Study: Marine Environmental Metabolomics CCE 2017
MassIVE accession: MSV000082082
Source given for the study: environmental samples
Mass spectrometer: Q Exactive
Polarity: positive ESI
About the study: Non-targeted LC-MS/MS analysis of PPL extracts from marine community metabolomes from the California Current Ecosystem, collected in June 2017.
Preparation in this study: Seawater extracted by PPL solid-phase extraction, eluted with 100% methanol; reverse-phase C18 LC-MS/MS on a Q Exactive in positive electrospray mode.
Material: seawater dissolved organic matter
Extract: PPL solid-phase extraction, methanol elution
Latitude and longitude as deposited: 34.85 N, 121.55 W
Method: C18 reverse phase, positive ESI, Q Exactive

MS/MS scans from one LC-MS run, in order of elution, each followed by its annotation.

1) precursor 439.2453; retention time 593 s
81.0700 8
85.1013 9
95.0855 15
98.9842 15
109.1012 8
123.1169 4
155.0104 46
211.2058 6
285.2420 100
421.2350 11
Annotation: The ion is C20H40O8P+. Class: Glycerophospholipids. Confidence 0.97.
Annotated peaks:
- 421.2350 C20H38O7P+ (loss of H2O)
- 285.2420 C17H33O3+
- 211.2058 C14H27O+
- 155.0104 C3H8O5P+
- 123.1169 C9H15+
- 109.1012 C8H13+
- 98.9842 H4O4P+
- 95.0855 C7H11+
- 85.1013 C6H13+
- 81.0700 C6H9+

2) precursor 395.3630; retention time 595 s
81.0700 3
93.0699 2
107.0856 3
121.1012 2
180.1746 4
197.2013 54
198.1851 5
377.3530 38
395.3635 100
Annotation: Ion formula probably C24H47N2O2+. Confidence 0.78.
Annotated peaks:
- 395.3635 precursor
- 377.3530 C24H45N2O+ (loss of H2O)
- 198.1851 C12H24NO+
- 197.2013 C12H25N2+
- 180.1746 C12H22N+
- 121.1012 C9H13+
- 107.0856 C8H11+
- 93.0699 C7H9+
- 81.0700 C6H9+

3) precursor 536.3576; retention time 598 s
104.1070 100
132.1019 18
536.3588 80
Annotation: The ion is best explained as C30H50NO7+.
Annotated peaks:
- 536.3588 precursor
- 132.1019 C6H14NO2+
- 104.1070 C5H14NO+

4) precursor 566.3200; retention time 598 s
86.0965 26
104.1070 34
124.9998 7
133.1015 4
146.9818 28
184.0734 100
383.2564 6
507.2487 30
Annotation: The ion is C28H50NNaO7P+. Confidence 0.95.
Annotated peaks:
- 507.2487 C25H41NaO7P+ (loss of C3H9N)
- 146.9818 C2H5NaO4P+
- 133.1015 C10H13+
- 104.1070 C5H14NO+
- 86.0965 C5H12N+

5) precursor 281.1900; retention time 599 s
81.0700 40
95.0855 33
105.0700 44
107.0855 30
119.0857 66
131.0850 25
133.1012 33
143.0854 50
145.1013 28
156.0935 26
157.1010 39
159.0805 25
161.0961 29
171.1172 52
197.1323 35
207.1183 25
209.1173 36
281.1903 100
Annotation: The ion is C20H25O+. Confidence 1.00.
Annotated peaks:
- 281.1903 precursor
- 197.1323 C15H17+ (loss of C5H8O)
- 171.1172 C13H15+
- 161.0961 C11H13O+
- 159.0805 C11H11O+
- 156.0935 C12H12+•
- 143.0854 C11H11+
- 133.1012 C10H13+
- 131.0850 C10H11+
- 119.0857 C9H11+
- 107.0855 C8H11+
- 105.0700 C8H9+
- 95.0855 C7H11+
- 81.0700 C6H9+

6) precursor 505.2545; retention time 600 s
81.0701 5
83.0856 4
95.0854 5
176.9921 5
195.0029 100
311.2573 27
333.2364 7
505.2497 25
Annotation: Ion C22H43NaO9P+, likely [M+Na]+ of C22H43O9P; structure open. Confidence 0.99.
Annotated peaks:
- 505.2497 precursor
- 311.2573 C19H35O3+
- 195.0029 C3H9NaO6P+
- 176.9921 C3H7NaO5P+
- 95.0854 C7H11+
- 83.0856 C6H11+
- 81.0701 C6H9+

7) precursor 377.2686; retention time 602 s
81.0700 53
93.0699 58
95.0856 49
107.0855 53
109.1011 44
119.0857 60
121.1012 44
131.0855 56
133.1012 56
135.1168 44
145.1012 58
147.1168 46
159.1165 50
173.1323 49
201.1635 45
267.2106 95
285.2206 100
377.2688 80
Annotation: The ion is C23H37O4+. Confidence 1.00.
Annotated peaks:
- 377.2688 precursor
- 285.2206 C20H29O+ (loss of C3H8O3)
- 267.2106 C20H27+
- 201.1635 C15H21+
- 173.1323 C13H17+
- 159.1165 C12H15+
- 147.1168 C11H15+
- 135.1168 C10H15+
- 133.1012 C10H13+
- 131.0855 C10H11+
- 121.1012 C9H13+
- 119.0857 C9H11+
- 109.1011 C8H13+
- 107.0855 C8H11+
- 95.0856 C7H11+
- 93.0699 C7H9+
- 81.0700 C6H9+

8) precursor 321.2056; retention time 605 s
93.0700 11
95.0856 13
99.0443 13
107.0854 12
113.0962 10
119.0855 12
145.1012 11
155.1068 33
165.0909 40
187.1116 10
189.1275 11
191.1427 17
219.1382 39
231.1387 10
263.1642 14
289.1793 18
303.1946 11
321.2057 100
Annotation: Ion C19H29O4+, likely [M+H]+ of C19H28O4; structure open. Confidence 0.84.
Annotated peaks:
- 321.2057 precursor
- 303.1946 C19H27O3+ (loss of H2O)
- 289.1793 C18H25O3+ (loss of CH4O)
- 263.1642 C16H23O3+ (loss of C3H6O)
- 231.1387 C15H19O2+ (loss of C4H10O2)
- 219.1382 C14H19O2+
- 191.1427 C13H19O+
- 189.1275 C13H17O+
- 187.1116 C13H15O+
- 165.0909 C10H13O2+
- 155.1068 C9H15O2+
- 119.0855 C9H11+
- 113.0962 C7H13O+
- 107.0854 C8H11+
- 99.0443 C5H7O2+
- 95.0856 C7H11+
- 93.0700 C7H9+

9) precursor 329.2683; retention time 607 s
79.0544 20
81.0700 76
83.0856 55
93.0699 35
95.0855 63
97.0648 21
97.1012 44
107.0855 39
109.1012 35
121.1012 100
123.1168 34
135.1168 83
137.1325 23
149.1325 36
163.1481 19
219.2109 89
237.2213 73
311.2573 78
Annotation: The ion is C19H37O4+. Confidence 1.00.
Annotated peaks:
- 311.2573 C19H35O3+ (loss of H2O)
- 237.2213 C16H29O+ (loss of C3H8O3)
- 219.2109 C16H27+
- 163.1481 C12H19+
- 149.1325 C11H17+
- 137.1325 C10H17+
- 135.1168 C10H15+
- 123.1168 C9H15+
- 121.1012 C9H13+
- 109.1012 C8H13+
- 107.0855 C8H11+
- 97.1012 C7H13+
- 97.0648 C6H9O+
- 95.0855 C7H11+
- 93.0699 C7H9+
- 83.0856 C6H11+
- 81.0700 C6H9+
- 79.0544 C6H7+

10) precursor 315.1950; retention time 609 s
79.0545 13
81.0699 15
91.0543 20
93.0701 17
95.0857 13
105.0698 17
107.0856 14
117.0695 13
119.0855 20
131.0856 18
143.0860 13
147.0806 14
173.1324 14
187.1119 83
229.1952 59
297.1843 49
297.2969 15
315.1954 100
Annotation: The ion is C20H27O3+. Confidence 1.00.
Annotated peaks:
- 315.1954 precursor
- 297.1843 C20H25O2+ (loss of H2O)
- 229.1952 C17H25+ (loss of C3H2O3)
- 187.1119 C13H15O+
- 173.1324 C13H17+
- 147.0806 C10H11O+
- 143.0860 C11H11+
- 131.0856 C10H11+
- 119.0855 C9H11+
- 117.0695 C9H9+
- 107.0856 C8H11+
- 105.0698 C8H9+
- 95.0857 C7H11+
- 93.0701 C7H9+
- 91.0543 C7H7+
- 81.0699 C6H9+
- 79.0545 C6H7+

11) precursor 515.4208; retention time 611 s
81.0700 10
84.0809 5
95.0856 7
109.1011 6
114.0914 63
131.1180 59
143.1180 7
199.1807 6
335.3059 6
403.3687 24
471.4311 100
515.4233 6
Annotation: Ion C32H55N2O3+, likely [M+H]+ of C32H54N2O3; structure open. Confidence 0.94.
Annotated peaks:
- 515.4233 precursor
- 471.4311 C31H55N2O+ (loss of CO2)
- 403.3687 C26H47N2O+
- 335.3059 C21H39N2O+
- 199.1807 C11H23N2O+
- 143.1180 C7H15N2O+
- 131.1180 C6H15N2O+
- 114.0914 C6H12NO+
- 109.1011 C8H13+
- 95.0856 C7H11+
- 84.0809 C5H10N+
- 81.0700 C6H9+

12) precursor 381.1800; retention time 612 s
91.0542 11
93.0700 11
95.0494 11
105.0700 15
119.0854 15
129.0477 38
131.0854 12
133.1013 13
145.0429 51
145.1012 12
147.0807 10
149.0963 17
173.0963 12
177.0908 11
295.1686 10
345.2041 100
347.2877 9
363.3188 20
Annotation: Ion C19H31ClNaO4+, likely [M+Na]+ of C19H31ClO4; structure open. Confidence 0.91.
Annotated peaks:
- 345.2041 C19H30NaO4+ (loss of HCl)
- 177.0908 C11H13O2+
- 173.0963 C12H13O+
- 149.0963 C10H13O+
- 147.0807 C10H11O+
- 133.1013 C10H13+
- 131.0854 C10H11+
- 119.0854 C9H11+
- 105.0700 C8H9+
- 95.0494 C6H7O+
- 93.0700 C7H9+
- 91.0542 C7H7+

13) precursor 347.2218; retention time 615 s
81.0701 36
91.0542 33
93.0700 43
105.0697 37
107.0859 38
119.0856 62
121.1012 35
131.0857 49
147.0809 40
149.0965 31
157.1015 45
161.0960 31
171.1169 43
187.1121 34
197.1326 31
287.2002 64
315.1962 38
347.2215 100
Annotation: The ion is C21H31O4+. Confidence 1.00.
Annotated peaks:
- 347.2215 precursor
- 315.1962 C20H27O3+ (loss of CH4O)
- 287.2002 C19H27O2+ (loss of C2H4O2)
- 197.1326 C15H17+
- 187.1121 C13H15O+
- 171.1169 C13H15+
- 161.0960 C11H13O+
- 149.0965 C10H13O+
- 147.0809 C10H11O+
- 131.0857 C10H11+
- 121.1012 C9H13+
- 119.0856 C9H11+
- 107.0859 C8H11+
- 105.0697 C8H9+
- 93.0700 C7H9+
- 91.0542 C7H7+
- 81.0701 C6H9+

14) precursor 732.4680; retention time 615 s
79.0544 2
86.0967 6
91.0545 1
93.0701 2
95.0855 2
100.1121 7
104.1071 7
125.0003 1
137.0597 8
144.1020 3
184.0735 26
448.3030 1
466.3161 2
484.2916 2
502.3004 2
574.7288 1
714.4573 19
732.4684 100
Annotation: Level 4: C41H65NO10 | [M+H]+.
Annotated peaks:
- 732.4684 precursor
- 714.4573 C41H64NO9+ (loss of H2O)
- 502.3004 C25H44NO9+
- 484.2916 C25H42NO8+
- 466.3161 C26H44NO6+
- 184.0735 C9H12O4+•
- 144.1020 C7H14NO2+
- 137.0597 C8H9O2+
- 104.1071 C5H14NO+
- 100.1121 C6H14N+
- 95.0855 C7H11+
- 93.0701 C7H9+
- 91.0545 C7H7+
- 86.0967 C5H12N+
- 79.0544 C6H7+

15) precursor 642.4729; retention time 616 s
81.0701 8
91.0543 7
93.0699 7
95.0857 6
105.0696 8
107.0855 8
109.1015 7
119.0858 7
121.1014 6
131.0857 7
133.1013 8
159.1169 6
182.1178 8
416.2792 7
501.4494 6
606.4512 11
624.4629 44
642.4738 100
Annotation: The ion is C39H64NO6+. Confidence 0.97.
Annotated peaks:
- 642.4738 precursor
- 624.4629 C39H62NO5+ (loss of H2O)
- 606.4512 C39H60NO4+ (loss of 2 H2O)
- 416.2792 C25H38NO4+
- 182.1178 C10H16NO2+
- 159.1169 C12H15+
- 133.1013 C10H13+
- 131.0857 C10H11+
- 121.1014 C9H13+
- 119.0858 C9H11+
- 109.1015 C8H13+
- 107.0855 C8H11+
- 105.0696 C8H9+
- 95.0857 C7H11+
- 93.0699 C7H9+
- 91.0543 C7H7+
- 81.0701 C6H9+

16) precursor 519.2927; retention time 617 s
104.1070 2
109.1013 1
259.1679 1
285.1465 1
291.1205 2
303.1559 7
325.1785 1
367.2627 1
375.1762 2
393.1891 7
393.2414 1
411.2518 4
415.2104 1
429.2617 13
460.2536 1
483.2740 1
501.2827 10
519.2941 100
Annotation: Ion C27H44NaO8+, likely [M+Na]+ of C27H44O8; structure open. Confidence 0.98.
Annotated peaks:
- 519.2941 precursor
- 501.2827 C27H42NaO7+ (loss of H2O)
- 429.2617 C24H38NaO5+ (loss of C3H6O3)
- 393.1891 C19H30NaO7+
- 367.2627 C25H35O2+
- 325.1785 C19H26NaO3+
- 303.1559 C16H24NaO4+
- 291.1205 C14H20NaO5+
- 285.1465 C16H22NaO3+
- 109.1013 C8H13+

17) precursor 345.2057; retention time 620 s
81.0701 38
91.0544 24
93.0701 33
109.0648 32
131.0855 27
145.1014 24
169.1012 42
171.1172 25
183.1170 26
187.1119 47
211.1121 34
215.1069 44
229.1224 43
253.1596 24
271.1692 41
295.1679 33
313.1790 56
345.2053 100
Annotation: The ion is C21H29O4+. Confidence 1.00.
Annotated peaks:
- 345.2053 precursor
- 313.1790 C20H25O3+ (loss of CH4O)
- 271.1692 C18H23O2+ (loss of C3H6O2)
- 253.1596 C18H21O+ (loss of C3H8O3)
- 229.1224 C15H17O2+
- 215.1069 C14H15O2+
- 211.1121 C15H15O+
- 187.1119 C13H15O+
- 183.1170 C14H15+
- 171.1172 C13H15+
- 169.1012 C13H13+
- 131.0855 C10H11+
- 109.0648 C7H9O+
- 93.0701 C7H9+
- 91.0544 C7H7+
- 81.0701 C6H9+

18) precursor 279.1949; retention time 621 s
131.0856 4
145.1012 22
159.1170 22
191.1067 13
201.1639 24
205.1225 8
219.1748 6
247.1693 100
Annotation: The ion is C17H27O3+. Confidence 1.00.
Annotated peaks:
- 247.1693 C16H23O2+ (loss of CH4O)
- 219.1748 C15H23O+ (loss of C2H4O2)
- 205.1225 C13H17O2+ (loss of C4H10O)
- 201.1639 C15H21+ (loss of C2H6O3)
- 191.1067 C12H15O2+ (loss of C5H12O)
- 159.1170 C12H15+
- 131.0856 C10H11+

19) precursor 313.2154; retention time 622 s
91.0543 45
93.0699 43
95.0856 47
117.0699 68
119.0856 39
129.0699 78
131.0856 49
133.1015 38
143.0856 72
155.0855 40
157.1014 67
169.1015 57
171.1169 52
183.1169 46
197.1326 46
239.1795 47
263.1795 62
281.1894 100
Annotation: The ion is C21H29O2+. Confidence 1.00.
Annotated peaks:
- 281.1894 C20H25O+ (loss of CH4O)
- 263.1795 C20H23+ (loss of CH6O2)
- 239.1795 C18H23+ (loss of C3H6O2)
- 197.1326 C15H17+
- 183.1169 C14H15+
- 171.1169 C13H15+
- 169.1015 C13H13+
- 155.0855 C12H11+
- 143.0856 C11H11+
- 133.1015 C10H13+
- 131.0856 C10H11+
- 129.0699 C10H9+
- 119.0856 C9H11+
- 117.0699 C9H9+
- 95.0856 C7H11+
- 93.0699 C7H9+
- 91.0543 C7H7+

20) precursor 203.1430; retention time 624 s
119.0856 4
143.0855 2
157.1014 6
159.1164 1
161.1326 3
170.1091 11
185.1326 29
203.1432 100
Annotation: The ion is C14H19O+. Confidence 1.00.
Annotated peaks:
- 203.1432 precursor
- 185.1326 C14H17+ (loss of H2O)
- 170.1091 C13H14+•
- 161.1326 C12H17+ (loss of C2H2O)
- 159.1164 C12H15+ (loss of C2H4O)
- 143.0855 C11H11+ (loss of C3H8O)
- 119.0856 C9H11+ (loss of C5H8O)

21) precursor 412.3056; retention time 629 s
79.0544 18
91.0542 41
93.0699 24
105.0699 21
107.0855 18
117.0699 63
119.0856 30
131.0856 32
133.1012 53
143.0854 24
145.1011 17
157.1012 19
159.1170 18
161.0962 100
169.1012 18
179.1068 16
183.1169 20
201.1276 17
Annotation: The ion is C23H42NO5+. Confidence 0.97.
Annotated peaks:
- 201.1276 C14H17O+
- 183.1169 C14H15+
- 179.1068 C11H15O2+
- 169.1012 C13H13+
- 161.0962 C11H13O+
- 159.1170 C12H15+
- 143.0854 C11H11+
- 133.1012 C10H13+
- 131.0856 C10H11+
- 119.0856 C9H11+
- 117.0699 C9H9+
- 107.0855 C8H11+
- 105.0699 C8H9+
- 93.0699 C7H9+
- 91.0542 C7H7+
- 79.0544 C6H7+

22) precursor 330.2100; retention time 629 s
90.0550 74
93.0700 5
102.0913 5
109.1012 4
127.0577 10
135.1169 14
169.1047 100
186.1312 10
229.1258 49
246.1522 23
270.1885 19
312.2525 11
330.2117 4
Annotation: Ion C17H32NO3S+, likely [M+H]+ of C17H31NO3S; structure open. Confidence 0.93.
Annotated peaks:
- 330.2117 precursor
- 270.1885 C15H28NOS+ (loss of C2H4O2)
- 246.1522 C12H24NO2S+ (loss of C5H8O)
- 229.1258 C12H21O2S+
- 186.1312 C10H20NS+
- 169.1047 C10H17S+
- 135.1169 C10H15+
- 127.0577 C7H11S+
- 109.1012 C8H13+
- 102.0913 C5H12NO+
- 93.0700 C7H9+
- 90.0550 C3H8NO2+

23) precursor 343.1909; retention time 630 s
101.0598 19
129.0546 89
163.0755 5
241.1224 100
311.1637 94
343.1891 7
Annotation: Ion C21H27O4+, likely [M+H]+ of C21H26O4; structure open. Confidence 0.95.
Annotated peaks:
- 343.1891 precursor
- 311.1637 C20H23O3+ (loss of CH4O)
- 241.1224 C16H17O2+
- 163.0755 C10H11O2+
- 129.0546 C6H9O3+
- 101.0598 C5H9O2+

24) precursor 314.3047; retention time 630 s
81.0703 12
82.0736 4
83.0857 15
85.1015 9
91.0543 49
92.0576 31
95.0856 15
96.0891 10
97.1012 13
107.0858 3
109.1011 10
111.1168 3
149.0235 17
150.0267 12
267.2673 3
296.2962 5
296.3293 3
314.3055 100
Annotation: The ion is C19H40NO2+. Confidence 0.97.
Annotated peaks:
- 314.3055 precursor
- 267.2673 C18H35O+ (loss of CH5NO)
- 111.1168 C8H15+
- 109.1011 C8H13+
- 107.0858 C8H11+
- 97.1012 C7H13+
- 95.0856 C7H11+
- 91.0543 C7H7+
- 85.1015 C6H13+
- 83.0857 C6H11+
- 81.0703 C6H9+

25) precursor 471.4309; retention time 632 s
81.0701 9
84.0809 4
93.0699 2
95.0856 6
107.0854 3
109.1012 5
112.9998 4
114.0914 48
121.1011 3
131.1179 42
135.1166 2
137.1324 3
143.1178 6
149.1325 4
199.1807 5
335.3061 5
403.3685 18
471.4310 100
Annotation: Ion C31H55N2O+, likely [M+H]+ of C31H54N2O; structure open. Class: Prenol lipids. Confidence 0.97.
Candidates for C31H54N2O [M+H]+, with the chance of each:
- CC(=O)NCCCCN(CC=C(C)C)CC=C(C)CCC=C(C)CCC=C(C)CCC=C(C)C (in silico) (0.10)
- not listed (0.90)
Annotated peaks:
- 471.4310 precursor
- 403.3685 C26H47N2O+ (loss of C5H8)
- 335.3061 C21H39N2O+
- 199.1807 C11H23N2O+
- 149.1325 C11H17+
- 143.1178 C7H15N2O+
- 137.1324 C10H17+
- 135.1166 C10H15+
- 131.1179 C6H15N2O+
- 121.1011 C9H13+
- 114.0914 C6H12NO+
- 109.1012 C8H13+
- 107.0854 C8H11+
- 95.0856 C7H11+
- 93.0699 C7H9+
- 84.0809 C5H10N+
- 81.0701 C6H9+

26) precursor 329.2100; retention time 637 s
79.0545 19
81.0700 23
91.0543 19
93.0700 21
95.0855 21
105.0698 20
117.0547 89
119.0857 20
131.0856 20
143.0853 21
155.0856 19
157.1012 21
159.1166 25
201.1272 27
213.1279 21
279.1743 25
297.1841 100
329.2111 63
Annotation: The ion is C21H29O3+. Confidence 1.00.
Annotated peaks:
- 329.2111 precursor
- 297.1841 C20H25O2+ (loss of CH4O)
- 279.1743 C20H23O+ (loss of CH6O2)
- 213.1279 C15H17O+
- 201.1272 C14H17O+
- 159.1166 C12H15+
- 155.0856 C12H11+
- 143.0853 C11H11+
- 131.0856 C10H11+
- 119.0857 C9H11+
- 117.0547 C5H9O3+
- 105.0698 C8H9+
- 95.0855 C7H11+
- 93.0700 C7H9+
- 91.0543 C7H7+
- 81.0700 C6H9+
- 79.0545 C6H7+

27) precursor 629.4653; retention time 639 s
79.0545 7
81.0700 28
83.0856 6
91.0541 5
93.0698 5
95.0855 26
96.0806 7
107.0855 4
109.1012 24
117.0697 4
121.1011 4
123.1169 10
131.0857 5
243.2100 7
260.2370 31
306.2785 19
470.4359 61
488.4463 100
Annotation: [M+H]+ of PE-Cer 32:3;O2, C34H65N2O6P. Confidence 0.90.
Annotated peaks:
- 488.4463 C32H58NO2+
- 470.4359 C32H56NO+
- 306.2785 C20H36NO+
- 260.2370 C18H30N+
- 243.2100 C18H27+
- 131.0857 C10H11+
- 123.1169 C9H15+
- 121.1011 C9H13+
- 117.0697 C9H9+
- 109.1012 C8H13+
- 107.0855 C8H11+
- 96.0806 C6H10N+
- 95.0855 C7H11+
- 93.0698 C7H9+
- 91.0541 C7H7+
- 83.0856 C6H11+
- 81.0700 C6H9+
- 79.0545 C6H7+

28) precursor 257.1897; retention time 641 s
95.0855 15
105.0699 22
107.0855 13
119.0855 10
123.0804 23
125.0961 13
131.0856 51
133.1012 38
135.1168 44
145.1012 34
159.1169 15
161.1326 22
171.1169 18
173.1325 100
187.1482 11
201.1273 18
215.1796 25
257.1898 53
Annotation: The ion is C18H25O+. Confidence 1.00.
Annotated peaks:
- 257.1898 precursor
- 215.1796 C16H23+ (loss of C2H2O)
- 201.1273 C14H17O+ (loss of C4H8)
- 187.1482 C14H19+ (loss of C4H6O)
- 173.1325 C13H17+ (loss of C5H8O)
- 171.1169 C13H15+ (loss of C5H10O)
- 161.1326 C12H17+ (loss of C6H8O)
- 159.1169 C12H15+ (loss of C6H10O)
- 135.1168 C10H15+
- 133.1012 C10H13+
- 131.0856 C10H11+
- 125.0961 C8H13O+
- 123.0804 C8H11O+
- 119.0855 C9H11+
- 107.0855 C8H11+
- 105.0699 C8H9+
- 95.0855 C7H11+

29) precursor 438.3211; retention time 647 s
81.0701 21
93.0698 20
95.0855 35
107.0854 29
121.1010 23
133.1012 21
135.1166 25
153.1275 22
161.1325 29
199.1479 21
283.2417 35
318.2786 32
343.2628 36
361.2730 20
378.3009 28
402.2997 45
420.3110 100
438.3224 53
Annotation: The ion is C25H44NO5+. Confidence 0.99.
Annotated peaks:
- 438.3224 precursor
- 420.3110 C25H42NO4+ (loss of H2O)
- 402.2997 C25H40NO3+ (loss of 2 H2O)
- 378.3009 C23H40NO3+ (loss of C2H4O2)
- 361.2730 C23H37O3+ (loss of C2H7NO2)
- 343.2628 C23H35O2+ (loss of C2H9NO3)
- 318.2786 C21H36NO+
- 199.1479 C15H19+
- 161.1325 C12H17+
- 153.1275 C10H17O+
- 135.1166 C10H15+
- 133.1012 C10H13+
- 121.1010 C9H13+
- 107.0854 C8H11+
- 95.0855 C7H11+
- 93.0698 C7H9+
- 81.0701 C6H9+
